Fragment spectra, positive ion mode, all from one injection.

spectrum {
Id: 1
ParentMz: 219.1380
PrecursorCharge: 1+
107.0858; 0.071 <C8H11+>
119.0857; 0.069 <C9H11+>
121.1013; 0.045 <C9H13+ (C5H6O2 lost)>
149.0961; 0.043 <C10H13O+ (C4H6O lost)>
159.1168; 0.098 <C12H15+ (C2H4O2 lost)>
163.0756; 0.153 <C10H11O2+ (C4H8 lost)>
173.1326; 0.050 <C13H17+ (CH2O2 lost)>
177.1274; 0.064 <C12H17O+ (C2H2O lost)>
205.1225; 0.049 <C13H17O2+ (CH2 lost)>
219.1381; 1.000 <C14H19O2+ precursor>
}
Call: Composition C14H19O2+; not identified further. Retention time: 10.4 min.

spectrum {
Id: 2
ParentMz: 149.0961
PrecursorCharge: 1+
79.0548; 0.163 <C6H7+ (C4H6O lost)>
91.0547; 0.549 <C7H7+ (C3H6O lost)>
93.0704; 0.777 <C7H9+ (C3H4O lost)>
105.0705; 0.308 <C8H9+ (C2H4O lost)>
107.0859; 0.872 <C8H11+ (C2H2O lost)>
121.0288; 0.482
121.0650; 0.317 <C8H9O+ (C2H4 lost)>
121.1015; 0.977 <C9H13+ (CO lost)>
131.0856; 0.214 <C10H11+ (H2O lost)>
149.0964; 1.000 <C10H13O+ precursor>
}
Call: Composition C10H13O+; not identified further. Retention time: 10.2 min.

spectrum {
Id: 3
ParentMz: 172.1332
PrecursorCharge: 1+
58.0659; 0.248 <C3H8N+>
60.0452; 0.446 <C2H6NO+>
74.0607; 0.639 <C3H8NO+ (C6H10O lost)>
85.1019; 0.123 <C6H13+ (C3H5NO2 lost)>
95.0860; 1.000 <C7H11+ (C2H7NO2 lost)>
100.0762; 0.194 <C5H10NO+ (C4H8O lost)>
113.0965; 0.260 <C7H13O+ (C2H5NO lost)>
116.0709; 0.435 <C5H10NO2+ (C4H8 lost)>
154.1224; 0.179 <C9H16NO+ (H2O lost)>
172.1332; 0.980 <C9H18NO2+ precursor>
}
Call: Composition C9H18NO2+; not identified further. Retention time: 13.8 min.

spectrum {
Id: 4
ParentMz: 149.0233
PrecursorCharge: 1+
65.0394; 0.050 <C5H5+ (C3O3 lost)>
91.0548; 0.019
93.0342; 0.026 <C6H5O+ (C2O2 lost)>
93.0704; 0.057
105.0704; 0.019
107.0860; 0.069
111.0446; 0.020
121.0287; 0.225 <C7H5O2+ (CO lost)>
121.1014; 0.082
149.0234; 1.000 <C8H5O3+ precursor>
}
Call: Composition C8H5O3+; not identified further. Retention time: 10.3 min.

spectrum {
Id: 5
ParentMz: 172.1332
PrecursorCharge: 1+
58.0660; 0.262 <C3H8N+>
60.0452; 0.432 <C2H6NO+>
74.0608; 0.550 <C3H8NO+ (C6H10O lost)>
95.0862; 0.972 <C7H11+ (C2H7NO2 lost)>
100.0763; 0.185 <C5H10NO+ (C4H8O lost)>
112.1126; 0.118 <C7H14N+ (C2H4O2 lost)>
113.0965; 0.296 <C7H13O+ (C2H5NO lost)>
116.0710; 0.440 <C5H10NO2+ (C4H8 lost)>
154.1233; 0.106 <C9H16NO+ (H2O lost)>
172.1334; 1.000 <C9H18NO2+ precursor>
}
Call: Composition C9H18NO2+; not identified further. Retention time: 5.8 min.

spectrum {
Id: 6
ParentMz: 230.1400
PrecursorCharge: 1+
82.0657; 0.016 <C5H8N+>
85.9637; 0.015
107.0607; 0.027 <C6H7N2+>
124.0871; 0.035 <C6H10N3+>
148.0870; 0.086 <C8H10N3+ (C4H6N2 lost)>
149.0822; 0.030 <C7H9N4+ (C5H7N lost)>
172.0873; 0.026 <C10H10N3+ (C2H6N2 lost)>
189.1133; 0.102 <C10H13N4+ (C2H3N lost)>
213.1145; 0.028 <C12H13N4+ (NH3 lost)>
230.1404; 1.000 <C12H16N5+ precursor>
}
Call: Composition C12H16N5+; not identified further. Class: Diazines. Retention time: 5.8 min.

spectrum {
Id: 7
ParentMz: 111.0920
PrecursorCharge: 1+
69.0454; 0.055 <C3H5N2+ (C3H6 lost)>
70.0295; 0.011
70.0659; 0.148 <C4H8N+ (C2H3N lost)>
83.0610; 0.019 <C4H7N2+ (C2H4 lost)>
88.0048; 0.028
93.0455; 0.022
94.0657; 0.008 <C6H8N+ (NH3 lost)>
97.0099; 0.013
111.0920; 1.000 <C6H11N2+ precursor>
}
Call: Composition C6H11N2+; not identified further. Retention time: 13.8 min.

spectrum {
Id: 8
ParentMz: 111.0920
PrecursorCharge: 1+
69.0455; 0.044 <C3H5N2+ (C3H6 lost)>
70.0659; 0.133 <C4H8N+ (C2H3N lost)>
83.0610; 0.017 <C4H7N2+ (C2H4 lost)>
88.0049; 0.032
93.0453; 0.025
93.0704; 0.007
94.0657; 0.011 <C6H8N+ (NH3 lost)>
96.0689; 0.009
97.0101; 0.012
111.0921; 1.000 <C6H11N2+ precursor>
}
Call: Composition C6H11N2+; not identified further. Retention time: 5.8 min.

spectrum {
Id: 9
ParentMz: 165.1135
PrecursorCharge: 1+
59.0612; 0.039
66.0346; 0.057 <C4H4N+ (C4H9N3 lost)>
83.0610; 0.146 <C4H7N2+ (C4H6N2 lost)>
107.0608; 0.943 <C6H7N2+ (C2H6N2 lost)>
124.0872; 0.650 <C6H10N3+ (C2H3N lost)>
125.0714; 0.062
125.0824; 0.161 <C5H9N4+ (C3H4 lost)>
148.0870; 1.000 <C8H10N3+ (NH3 lost)>
149.0825; 0.033
165.1138; 0.476 <C8H13N4+ precursor>
}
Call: Composition C8H13N4+; not identified further. Retention time: 5.8 min.

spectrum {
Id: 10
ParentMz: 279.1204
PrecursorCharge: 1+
68.9061; 0.048
109.0646; 0.055 <C7H9O+>
119.0861; 0.068 <C9H11+>
121.1013; 0.064 <C9H13+>
123.0420; 0.053 <C5H8NaO2+>
149.0236; 0.162 <C8H5O3+>
191.0681; 0.075 <C9H12NaO3+ (C4H8O2 lost)>
221.1141; 0.118
261.1108; 0.067 <C13H18NaO4+ (H2O lost)>
279.1205; 1.000 <C13H20NaO5+ precursor>
}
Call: Composition C13H20NaO5+; not identified further. Another ion of the same compound would help confirm this. Retention time: 13.9 min.

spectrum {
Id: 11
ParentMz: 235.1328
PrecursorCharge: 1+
107.0859; 0.136 <C8H11+>
113.0602; 0.134 <C6H9O2+>
119.0860; 0.184 <C9H11+>
121.1015; 0.154 <C9H13+>
123.0808; 0.248 <C8H11O+>
170.9945; 0.141
175.1117; 0.180 <C12H15O+ (C2H4O2 lost)>
177.1274; 0.152 <C12H17O+ (C2H2O2 lost)>
193.1221; 0.145 <C12H17O2+ (C2H2O lost)>
235.1332; 1.000 <C14H19O3+ precursor>
}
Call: Composition C14H19O3+; not identified further. Retention time: 10.4 min.

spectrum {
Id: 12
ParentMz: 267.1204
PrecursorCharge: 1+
90.9773; 0.090
113.0598; 0.093 <C6H9O2+>
123.0419; 0.069 <C5H8NaO2+>
123.0810; 0.117 <C8H11O+>
169.0467; 0.078 <C6H10NaO4+ (C6H10O lost)>
179.0677; 0.089 <C8H12NaO3+ (C4H8O2 lost)>
179.1040; 0.116 <C9H16NaO2+ (C3H4O3 lost)>
193.0831; 0.087 <C9H14NaO3+ (C3H6O2 lost)>
209.0780; 0.273 <C9H14NaO4+ (C3H6O lost)>
267.1205; 1.000 <C12H20NaO5+ precursor>
}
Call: Composition C12H20NaO5+; not identified further. Retention time: 13.8 min.

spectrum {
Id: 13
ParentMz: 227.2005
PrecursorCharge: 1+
69.0706; 0.629 <C5H9+>
95.0861; 1.000 <C7H11+>
107.0859; 0.487 <C8H11+>
109.1015; 0.910 <C8H13+>
121.1014; 0.730 <C9H13+>
123.0808; 0.685 <C8H11O+>
123.1171; 0.882 <C9H15+>
135.1170; 0.484
151.1483; 0.837 <C11H19+ (C3H8O2 lost)>
191.1797; 0.583 <C14H23+ (2 H2O lost)>
}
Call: Likely formula C14H26O2 ([M+H]+, ion C14H27O2+). Retention time: 10.4 min.

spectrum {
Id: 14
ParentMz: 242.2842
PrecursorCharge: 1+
50.9207; 0.012
69.9021; 0.013
74.0971; 0.016 <C4H12N+>
86.0974; 0.016 <C5H12N+>
119.0114; 0.019
142.1592; 0.130 <C9H20N+>
162.9919; 0.015
186.2219; 0.058 <C12H28N+ (C4H8 lost)>
242.2843; 1.000 <C16H36N+ precursor>
}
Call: Tetrabutylammonium, CCCC[N+](CCCC)(CCCC)CCCC; C16H36N, [M]+. No standard was run. Retention time: 5.8 min.
Possible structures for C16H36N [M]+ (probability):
  Tetrabutylammonium, CCCC[N+](CCCC)(CCCC)CCCC, p=0.93
  other, p=0.07

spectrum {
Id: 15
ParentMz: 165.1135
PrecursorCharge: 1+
59.0612; 0.048 <C2H7N2+>
66.0346; 0.063 <C4H4N+ (C4H9N3 lost)>
83.0610; 0.166 <C4H7N2+ (C4H6N2 lost)>
107.0608; 0.925 <C6H7N2+ (C2H6N2 lost)>
124.0871; 0.676 <C6H10N3+ (C2H3N lost)>
125.0713; 0.064
125.0823; 0.204 <C5H9N4+ (C3H4 lost)>
148.0869; 1.000 <C8H10N3+ (NH3 lost)>
149.0823; 0.039
165.1137; 0.506 <C8H13N4+ precursor>
}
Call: Composition C8H13N4+; not identified further. Retention time: 13.8 min.

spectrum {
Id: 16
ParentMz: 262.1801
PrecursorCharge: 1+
55.0551; 0.067 <C4H7+>
57.0707; 0.050 <C4H9+>
58.0659; 0.247 <C3H8N+>
73.0292; 0.026 <C3H5O2+>
83.0861; 0.148 <C6H11+>
85.9844; 0.021
189.0911; 0.041 <C12H13O2+ (C4H11N lost)>
238.1204; 0.018
245.1539; 0.031 <C16H21O2+ (NH3 lost)>
262.1803; 1.000 <C16H24NO2+ precursor>
}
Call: Composition C16H24NO2+; not identified further. Retention time: 5.8 min.

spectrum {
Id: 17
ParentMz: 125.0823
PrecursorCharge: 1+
83.0610; 0.144 <C4H7N2+ (CH2N2 lost)>
84.0450; 0.141
84.0562; 0.071 <C3H6N3+ (C2H3N lost)>
84.0645; 0.018
97.0652; 0.012
107.0607; 0.040
125.0826; 1.000 <C5H9N4+ precursor>
}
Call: Composition C5H9N4+; not identified further. Class: Diazines. Retention time: 5.7 min.

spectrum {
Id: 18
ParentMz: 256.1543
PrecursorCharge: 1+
95.0863; 0.111 <C7H11+>
101.0605; 0.097 <C5H9O2+>
109.0656; 0.098 <C7H9O+>
109.1020; 0.091 <C8H13+>
111.0447; 0.249 <C6H7O2+>
113.0605; 0.138 <C6H9O2+>
123.0812; 0.174 <C8H11O+>
137.0962; 1.000 <C9H13O+>
139.0752; 0.219 <C8H11O2+>
256.1544; 0.429 <C13H22NO4+ precursor>
}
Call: Composition C13H22NO4+; not identified further. Retention time: 10.1 min.

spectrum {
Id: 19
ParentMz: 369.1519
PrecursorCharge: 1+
55.0402; 0.052
149.9010; 0.063
171.8531; 0.060
181.9799; 0.064
209.0789; 1.000 <C9H14NaO4+>
369.1483; 0.136
}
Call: Composition C16H26NaO8+; not identified further. Retention time: 10.0 min.

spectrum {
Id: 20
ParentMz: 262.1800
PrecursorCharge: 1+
55.0550; 0.050 <C4H7+>
57.0707; 0.065 <C4H9+>
58.0659; 0.240 <C3H8N+>
73.0290; 0.027 <C3H5O2+>
83.0862; 0.161 <C6H11+>
147.0807; 0.017 <C10H11O+>
149.0600; 0.018 <C9H9O2+>
189.0908; 0.057 <C12H13O2+ (C4H11N lost)>
245.1541; 0.024 <C16H21O2+ (NH3 lost)>
262.1801; 1.000 <C16H24NO2+ precursor>
}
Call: Composition C16H24NO2+; not identified further. Retention time: 13.8 min.

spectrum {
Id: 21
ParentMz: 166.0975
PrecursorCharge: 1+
124.0872; 1.000 <C6H10N3+ (C2H2O lost)>
125.0721; 0.117 <C6H9N2O+ (C2H3N lost)>
125.0813; 0.102
125.0904; 0.027
137.0446; 0.022
148.0869; 0.023
166.0973; 0.235 <C8H12N3O+ precursor>
}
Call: Likely formula C8H11N3O ([M+H]+, ion C8H12N3O+). Retention time: 13.7 min.
Possible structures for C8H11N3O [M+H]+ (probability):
  N-(4,6-dimethylpyrimidin-2-yl)acetamide, CC(=O)Nc1nc(C)cc(C)n1, p=0.05
  N-(2,5-dimethylpyrimidin-4-yl)acetamide, CC(=O)Nc1nc(C)ncc1C (in silico), p=0.05
  other, p=0.90

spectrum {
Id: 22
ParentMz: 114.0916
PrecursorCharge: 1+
55.0551; 0.105 <C4H7+ (C2H5NO lost)>
58.0660; 0.023 <C3H8N+ (C3H4O lost)>
60.0452; 0.170 <C2H6NO+ (C4H6 lost)>
72.0815; 0.371 <C4H10N+ (C2H2O lost)>
73.0656; 0.102 <C4H9O+ (C2H3N lost)>
74.0972; 0.020
97.0655; 0.018 <C6H9O+ (NH3 lost)>
111.0921; 0.011
114.0917; 1.000 <C6H12NO+ precursor>
}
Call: Composition C6H12NO+; not identified further. Retention time: 13.7 min.
Possible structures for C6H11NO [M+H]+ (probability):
  2,4,4-Trimethyl-2-oxazoline, CC1=NC(C)(C)CO1, p=0.14
  other, p=0.86

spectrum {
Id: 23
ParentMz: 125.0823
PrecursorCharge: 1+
57.9016; 0.014
83.0610; 0.146 <C4H7N2+ (CH2N2 lost)>
84.0451; 0.117
84.0563; 0.080 <C3H6N3+ (C2H3N lost)>
107.0607; 0.047
125.0826; 1.000 <C5H9N4+ precursor>
}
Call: Composition C5H9N4+; not identified further. Retention time: 13.7 min.

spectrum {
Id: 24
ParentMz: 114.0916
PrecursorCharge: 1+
55.0551; 0.103 <C4H7+ (C2H5NO lost)>
58.0660; 0.021 <C3H8N+ (C3H4O lost)>
59.0613; 0.008
60.0452; 0.149 <C2H6NO+ (C4H6 lost)>
72.0815; 0.301 <C4H10N+ (C2H2O lost)>
73.0655; 0.081 <C4H9O+ (C2H3N lost)>
74.0971; 0.029
85.0762; 0.009
97.0651; 0.009
114.0917; 1.000 <C6H12NO+ precursor>
}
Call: Composition C6H12NO+; not identified further. Retention time: 5.7 min.
Possible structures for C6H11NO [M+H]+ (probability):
  2,4,4-Trimethyl-2-oxazoline, CC1=NC(C)(C)CO1, p=0.14
  other, p=0.86

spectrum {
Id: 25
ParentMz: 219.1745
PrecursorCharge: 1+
57.0707; 0.201 <C4H9+>
93.0707; 0.049 <C7H9+>
107.0859; 0.074 <C8H11+>
113.9643; 0.088
119.0861; 0.086 <C9H11+>
121.1015; 0.070 <C9H13+ (C6H10O lost)>
159.1176; 0.078 <C12H15+ (C3H8O lost)>
163.1119; 0.102 <C11H15O+ (C4H8 lost)>
177.1280; 0.090 <C12H17O+ (C3H6 lost)>
219.1745; 1.000 <C15H23O+ precursor>
}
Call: Composition C15H23O+; not identified further. Retention time: 10.6 min.

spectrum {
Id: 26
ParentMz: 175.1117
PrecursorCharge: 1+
91.0552; 0.072 <C7H7+ (C5H8O lost)>
105.0703; 0.167 <C8H9+ (C4H6O lost)>
119.0859; 0.459 <C9H11+ (C3H4O lost)>
133.1014; 0.443 <C10H13+ (C2H2O lost)>
133.9275; 0.070
147.1170; 0.223 <C11H15+ (CO lost)>
151.9392; 0.090
157.1011; 0.182 <C12H13+ (H2O lost)>
160.0877; 0.080 <C11H12O+•>
175.1119; 1.000 <C12H15O+ precursor>
}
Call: Composition C12H15O+; not identified further. Retention time: 10.4 min.

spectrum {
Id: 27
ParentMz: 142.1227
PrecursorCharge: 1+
55.0551; 0.164 <C4H7+ (C4H9NO lost)>
58.0659; 0.027 <C3H8N+ (C5H8O lost)>
60.0452; 0.346 <C2H6NO+ (C6H10 lost)>
83.0862; 0.150 <C6H11+ (C2H5NO lost)>
91.8884; 0.014
100.0764; 0.016 <C5H10NO+ (C3H6 lost)>
100.1125; 0.309 <C6H14N+ (C2H2O lost)>
101.0961; 0.017 <C6H13O+ (C2H3N lost)>
118.9674; 0.036
142.1227; 1.000 <C8H16NO+ precursor>
}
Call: Composition C8H16NO+; not identified further. Retention time: 13.8 min.

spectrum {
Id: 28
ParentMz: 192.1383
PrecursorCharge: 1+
107.0859; 0.147 <C8H11+ (C4H7NO lost)>
109.1015; 0.111 <C8H13+ (C4H5NO lost)>
119.0494; 1.000 <C8H7O+ (C4H11N lost)>
123.0812; 0.126 <C8H11O+ (C4H7N lost)>
133.1013; 0.177 <C10H13+ (C2H5NO lost)>
135.0804; 0.160 <C9H11O+ (C3H7N lost)>
147.1170; 0.122 <C11H15+ (CH3NO lost)>
151.1118; 0.256 <C10H15O+ (C2H3N lost)>
175.1117; 0.170 <C12H15O+ (NH3 lost)>
192.1384; 0.823 <C12H18NO+ precursor>
}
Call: Composition C12H18NO+; not identified further. Retention time: 10.3 min.

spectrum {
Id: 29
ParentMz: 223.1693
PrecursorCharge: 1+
107.0860; 0.422 <C8H11+>
119.0859; 0.529 <C9H11+>
121.1013; 0.456 <C9H13+>
123.0809; 1.000 <C8H11O+>
159.1171; 0.521 <C12H15+ (C2H8O2 lost)>
163.1120; 0.429 <C11H15O+ (C3H8O lost)>
165.1277; 0.505 <C11H17O+ (C3H6O lost)>
167.9939; 0.463
177.1276; 0.509 <C12H17O+ (C2H6O lost)>
223.1694; 0.486 <C14H23O2+ precursor>
}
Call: Composition C14H23O2+; not identified further. Retention time: 10.3 min.

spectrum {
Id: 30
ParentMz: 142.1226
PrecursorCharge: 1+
55.0551; 0.148 <C4H7+ (C4H9NO lost)>
58.0659; 0.018 <C3H8N+ (C5H8O lost)>
59.0611; 0.016
60.0452; 0.345 <C2H6NO+ (C6H10 lost)>
83.0862; 0.117 <C6H11+ (C2H5NO lost)>
91.8869; 0.009
99.0919; 0.010
100.1126; 0.290 <C6H14N+ (C2H2O lost)>
118.9679; 0.035
142.1228; 1.000 <C8H16NO+ precursor>
}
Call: Composition C8H16NO+; not identified further. Retention time: 5.8 min.

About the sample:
MS platform: Q Exactive
Study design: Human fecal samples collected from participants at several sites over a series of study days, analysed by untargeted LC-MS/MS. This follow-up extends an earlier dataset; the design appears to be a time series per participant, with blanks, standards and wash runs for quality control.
Run details: method: C18 RP-UHPLC, positive LC-MS/MS, Q Exactive; run type: blank
Data set: SEED - Hyperbaric Follow-Up Nov 2020
Keywords: human, fecal
